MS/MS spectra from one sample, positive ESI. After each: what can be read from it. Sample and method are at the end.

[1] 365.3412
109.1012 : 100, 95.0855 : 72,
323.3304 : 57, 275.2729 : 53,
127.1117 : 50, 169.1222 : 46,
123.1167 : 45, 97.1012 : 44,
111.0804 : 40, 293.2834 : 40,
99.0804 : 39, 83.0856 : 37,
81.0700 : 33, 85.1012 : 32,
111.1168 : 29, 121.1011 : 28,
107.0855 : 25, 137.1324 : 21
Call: The ion is C24H45O2+. Eluted at 434 s.

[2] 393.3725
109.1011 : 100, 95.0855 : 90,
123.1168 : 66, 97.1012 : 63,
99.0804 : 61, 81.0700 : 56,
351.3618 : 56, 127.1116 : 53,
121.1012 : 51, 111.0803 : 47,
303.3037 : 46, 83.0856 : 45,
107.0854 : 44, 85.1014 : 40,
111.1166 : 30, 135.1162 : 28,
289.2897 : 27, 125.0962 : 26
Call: The ion is C26H49O2+. Eluted at 456 s.

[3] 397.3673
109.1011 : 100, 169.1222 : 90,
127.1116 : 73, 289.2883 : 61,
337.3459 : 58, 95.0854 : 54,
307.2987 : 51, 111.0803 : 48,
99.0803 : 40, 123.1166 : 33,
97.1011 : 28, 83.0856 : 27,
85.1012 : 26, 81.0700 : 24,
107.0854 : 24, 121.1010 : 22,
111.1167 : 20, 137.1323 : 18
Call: The ion is C25H49O3+. Eluted at 448 s.

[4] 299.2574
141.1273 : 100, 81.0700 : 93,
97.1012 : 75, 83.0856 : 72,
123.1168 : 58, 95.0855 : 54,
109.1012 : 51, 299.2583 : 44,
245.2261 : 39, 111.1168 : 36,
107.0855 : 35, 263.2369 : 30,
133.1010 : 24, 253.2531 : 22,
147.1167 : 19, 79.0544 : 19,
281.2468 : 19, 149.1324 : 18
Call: The ion is C18H35O3+. Eluted at 390 s.

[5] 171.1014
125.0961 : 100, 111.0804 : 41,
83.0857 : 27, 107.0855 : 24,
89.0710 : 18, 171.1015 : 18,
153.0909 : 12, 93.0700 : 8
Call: The ion is C9H15O3+. Eluted at 396 s.

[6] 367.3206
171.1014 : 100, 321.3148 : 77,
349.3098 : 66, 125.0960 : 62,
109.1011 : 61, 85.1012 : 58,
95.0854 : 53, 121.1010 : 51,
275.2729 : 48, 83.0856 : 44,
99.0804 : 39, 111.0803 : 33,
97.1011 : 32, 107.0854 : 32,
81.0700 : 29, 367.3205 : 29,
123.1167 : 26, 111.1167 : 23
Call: The ion is C23H43O3+. Eluted at 409 s.

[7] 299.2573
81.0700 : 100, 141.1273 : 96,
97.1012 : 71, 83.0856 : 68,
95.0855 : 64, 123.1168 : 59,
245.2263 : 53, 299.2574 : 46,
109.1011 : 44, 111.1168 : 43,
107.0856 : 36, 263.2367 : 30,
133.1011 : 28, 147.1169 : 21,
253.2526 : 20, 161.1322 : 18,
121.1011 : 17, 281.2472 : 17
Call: The ion is C18H35O3+. Eluted at 384 s.

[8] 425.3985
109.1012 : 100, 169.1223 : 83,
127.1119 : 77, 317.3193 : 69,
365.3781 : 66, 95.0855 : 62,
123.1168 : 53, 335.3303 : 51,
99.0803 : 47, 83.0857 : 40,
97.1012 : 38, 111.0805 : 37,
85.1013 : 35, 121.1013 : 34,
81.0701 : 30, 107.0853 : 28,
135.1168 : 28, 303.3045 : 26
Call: C27H53O3+; most likely C27H52O3 as [M+H]+. No structure assigned. Eluted at 466 s.

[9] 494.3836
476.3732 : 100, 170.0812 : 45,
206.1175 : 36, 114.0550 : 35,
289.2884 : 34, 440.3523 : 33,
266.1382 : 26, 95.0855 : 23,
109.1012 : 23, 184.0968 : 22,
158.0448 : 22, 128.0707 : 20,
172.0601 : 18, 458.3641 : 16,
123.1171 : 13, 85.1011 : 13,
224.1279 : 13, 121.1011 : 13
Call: C29H52NO5+; most likely C29H51NO5 as [M+H]+. No structure assigned. Eluted at 454 s.

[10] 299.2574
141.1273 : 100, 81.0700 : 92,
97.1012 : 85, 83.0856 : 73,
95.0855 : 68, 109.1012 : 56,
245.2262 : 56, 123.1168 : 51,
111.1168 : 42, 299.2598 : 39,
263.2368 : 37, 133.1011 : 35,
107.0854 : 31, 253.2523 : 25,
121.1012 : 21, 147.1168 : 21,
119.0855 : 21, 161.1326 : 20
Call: The ion is C18H35O3+. Eluted at 358 s.

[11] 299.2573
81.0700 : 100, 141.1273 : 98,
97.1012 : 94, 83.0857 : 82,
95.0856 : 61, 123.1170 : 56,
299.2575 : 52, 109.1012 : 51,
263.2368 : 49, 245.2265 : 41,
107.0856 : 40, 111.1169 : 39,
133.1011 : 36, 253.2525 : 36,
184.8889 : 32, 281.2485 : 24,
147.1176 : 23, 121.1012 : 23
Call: The ion is C18H35O3+. Eluted at 396 s.

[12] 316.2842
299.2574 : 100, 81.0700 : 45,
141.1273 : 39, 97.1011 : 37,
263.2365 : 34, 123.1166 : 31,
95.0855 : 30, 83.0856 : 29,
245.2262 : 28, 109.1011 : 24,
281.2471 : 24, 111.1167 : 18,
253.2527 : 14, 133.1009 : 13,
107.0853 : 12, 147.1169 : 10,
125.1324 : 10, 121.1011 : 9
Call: The ion is C18H38NO3+. Class: Fatty Acyls. Eluted at 355 s.

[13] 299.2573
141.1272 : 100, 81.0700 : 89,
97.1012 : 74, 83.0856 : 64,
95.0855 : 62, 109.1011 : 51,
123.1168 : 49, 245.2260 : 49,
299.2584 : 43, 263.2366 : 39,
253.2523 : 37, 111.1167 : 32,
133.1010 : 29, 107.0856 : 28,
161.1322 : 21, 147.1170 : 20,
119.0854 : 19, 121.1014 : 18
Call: The ion is C18H35O3+. Eluted at 372 s.

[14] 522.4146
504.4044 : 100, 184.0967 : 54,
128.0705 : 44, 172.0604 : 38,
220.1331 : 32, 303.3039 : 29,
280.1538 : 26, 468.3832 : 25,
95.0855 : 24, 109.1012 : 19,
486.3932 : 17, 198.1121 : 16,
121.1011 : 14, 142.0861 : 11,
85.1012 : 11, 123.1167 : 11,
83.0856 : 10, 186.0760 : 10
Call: C31H56NO5+; most likely C31H55NO5 as [M+H]+. No structure assigned. Eluted at 462 s.

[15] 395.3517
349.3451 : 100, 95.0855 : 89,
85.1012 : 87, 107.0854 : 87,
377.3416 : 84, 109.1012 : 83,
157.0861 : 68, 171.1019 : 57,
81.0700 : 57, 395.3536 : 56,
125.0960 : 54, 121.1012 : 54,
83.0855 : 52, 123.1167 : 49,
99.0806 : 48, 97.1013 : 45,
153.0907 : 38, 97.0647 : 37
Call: The ion is C25H47O3+. Eluted at 441 s.

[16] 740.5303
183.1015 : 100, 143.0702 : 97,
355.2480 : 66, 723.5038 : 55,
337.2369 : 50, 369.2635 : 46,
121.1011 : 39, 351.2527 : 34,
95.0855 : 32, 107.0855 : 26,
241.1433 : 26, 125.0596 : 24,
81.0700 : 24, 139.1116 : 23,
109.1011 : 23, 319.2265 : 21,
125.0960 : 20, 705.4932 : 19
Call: C41H74NO10+; most likely C41H70O10 as [M+NH4]+. No structure assigned. Eluted at 471 s.

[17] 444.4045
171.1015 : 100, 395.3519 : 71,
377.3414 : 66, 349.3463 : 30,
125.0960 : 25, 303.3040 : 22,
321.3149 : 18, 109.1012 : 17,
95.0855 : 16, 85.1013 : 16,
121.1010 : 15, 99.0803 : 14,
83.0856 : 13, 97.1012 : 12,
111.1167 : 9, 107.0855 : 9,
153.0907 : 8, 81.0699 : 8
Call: C26H54NO4+; most likely C26H50O4 as [M+NH4]+. No structure assigned. Eluted at 439 s.

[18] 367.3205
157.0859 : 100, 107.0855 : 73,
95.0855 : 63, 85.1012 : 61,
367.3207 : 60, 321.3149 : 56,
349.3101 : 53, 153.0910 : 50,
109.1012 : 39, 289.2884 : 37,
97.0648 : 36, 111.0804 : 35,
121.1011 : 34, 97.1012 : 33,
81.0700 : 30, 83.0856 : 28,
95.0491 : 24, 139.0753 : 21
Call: The ion is C23H43O3+. Eluted at 416 s.

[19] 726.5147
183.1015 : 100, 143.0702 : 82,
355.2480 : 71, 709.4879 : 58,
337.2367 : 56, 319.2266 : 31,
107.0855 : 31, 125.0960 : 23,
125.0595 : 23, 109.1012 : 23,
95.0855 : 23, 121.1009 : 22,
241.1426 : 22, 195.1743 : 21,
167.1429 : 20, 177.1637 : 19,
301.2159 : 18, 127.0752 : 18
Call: The ion is C40H72NO10+. Eluted at 459 s.

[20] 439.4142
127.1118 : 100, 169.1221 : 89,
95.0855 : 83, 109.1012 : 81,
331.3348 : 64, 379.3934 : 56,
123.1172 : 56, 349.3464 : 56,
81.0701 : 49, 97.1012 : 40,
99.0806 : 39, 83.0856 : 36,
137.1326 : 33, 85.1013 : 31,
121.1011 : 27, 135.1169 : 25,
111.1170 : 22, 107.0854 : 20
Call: The ion is C28H55O3+. Eluted at 480 s.

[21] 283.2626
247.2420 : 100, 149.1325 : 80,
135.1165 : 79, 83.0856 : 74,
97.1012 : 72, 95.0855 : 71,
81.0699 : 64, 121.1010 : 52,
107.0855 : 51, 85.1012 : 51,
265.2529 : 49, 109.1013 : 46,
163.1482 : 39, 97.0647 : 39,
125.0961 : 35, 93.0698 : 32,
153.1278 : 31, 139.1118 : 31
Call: The ion is C18H35O2+. Eluted at 391 s.

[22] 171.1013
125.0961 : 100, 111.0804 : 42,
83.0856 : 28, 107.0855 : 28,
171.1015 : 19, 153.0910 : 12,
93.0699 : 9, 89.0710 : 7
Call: The ion is C9H15O3+. Class: Lactones. Eluted at 424 s.

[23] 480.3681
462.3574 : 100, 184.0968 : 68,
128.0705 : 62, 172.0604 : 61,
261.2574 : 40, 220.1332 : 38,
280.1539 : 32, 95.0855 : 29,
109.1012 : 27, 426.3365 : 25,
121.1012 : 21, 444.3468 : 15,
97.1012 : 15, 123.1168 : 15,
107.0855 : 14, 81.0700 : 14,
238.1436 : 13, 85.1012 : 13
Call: C28H50NO5+; most likely C28H49NO5 as [M+H]+. No structure assigned. Eluted at 434 s.

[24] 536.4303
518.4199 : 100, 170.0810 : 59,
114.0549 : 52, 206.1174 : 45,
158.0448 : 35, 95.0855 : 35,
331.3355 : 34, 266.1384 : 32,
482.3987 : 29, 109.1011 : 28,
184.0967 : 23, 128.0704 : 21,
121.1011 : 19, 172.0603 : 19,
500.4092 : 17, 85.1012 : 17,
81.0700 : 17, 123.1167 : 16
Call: C32H58NO5+; most likely C32H57NO5 as [M+H]+. No structure assigned. Eluted at 474 s.

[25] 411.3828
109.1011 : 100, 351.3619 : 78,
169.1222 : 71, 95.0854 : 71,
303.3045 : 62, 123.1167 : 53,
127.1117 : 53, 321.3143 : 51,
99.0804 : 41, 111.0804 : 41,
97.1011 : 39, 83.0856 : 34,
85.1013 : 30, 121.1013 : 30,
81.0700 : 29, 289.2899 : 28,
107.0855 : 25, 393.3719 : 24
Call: The ion is C26H51O3+. Eluted at 456 s.

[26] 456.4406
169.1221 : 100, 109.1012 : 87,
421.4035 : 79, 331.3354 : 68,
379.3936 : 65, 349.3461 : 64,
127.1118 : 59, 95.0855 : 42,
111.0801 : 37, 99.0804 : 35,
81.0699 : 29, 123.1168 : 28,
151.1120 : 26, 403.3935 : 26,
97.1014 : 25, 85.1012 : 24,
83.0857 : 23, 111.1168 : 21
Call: C28H58NO3+; most likely C28H54O3 as [M+NH4]+. No structure assigned. Eluted at 475 s.

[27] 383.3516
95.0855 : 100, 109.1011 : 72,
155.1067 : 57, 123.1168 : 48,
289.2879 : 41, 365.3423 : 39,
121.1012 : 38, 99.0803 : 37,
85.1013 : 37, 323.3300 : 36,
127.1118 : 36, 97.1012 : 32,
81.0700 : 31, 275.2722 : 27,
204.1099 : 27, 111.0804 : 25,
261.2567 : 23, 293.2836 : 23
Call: The ion is C24H47O3+. Eluted at 443 s.

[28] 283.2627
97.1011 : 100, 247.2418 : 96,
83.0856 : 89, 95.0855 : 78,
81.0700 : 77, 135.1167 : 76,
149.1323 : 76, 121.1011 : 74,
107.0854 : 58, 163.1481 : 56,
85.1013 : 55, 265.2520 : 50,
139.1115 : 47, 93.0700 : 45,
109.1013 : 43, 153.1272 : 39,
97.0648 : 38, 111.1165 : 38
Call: The ion is C18H35O2+. Eluted at 385 s.

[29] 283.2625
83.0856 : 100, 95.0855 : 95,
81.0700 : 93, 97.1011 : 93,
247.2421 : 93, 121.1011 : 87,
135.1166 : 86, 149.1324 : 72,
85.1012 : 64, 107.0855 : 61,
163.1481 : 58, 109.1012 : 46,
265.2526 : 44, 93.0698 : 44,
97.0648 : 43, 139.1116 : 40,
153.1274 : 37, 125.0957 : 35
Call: [M+H]+ of C18H34O2. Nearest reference: FA 18:1; the fit is partial. Class: fatty acid. Eluted at 373 s.

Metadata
Organism or sample type: Homo sapiens
Acquired on: Q Exactive
Sample: method: C18 reverse phase, ESI positive, Q Exactive; material: tooth powder; clinical group: no disease reported; extract: methanol-water (1:1)
Data set: phase2 1000 teeth
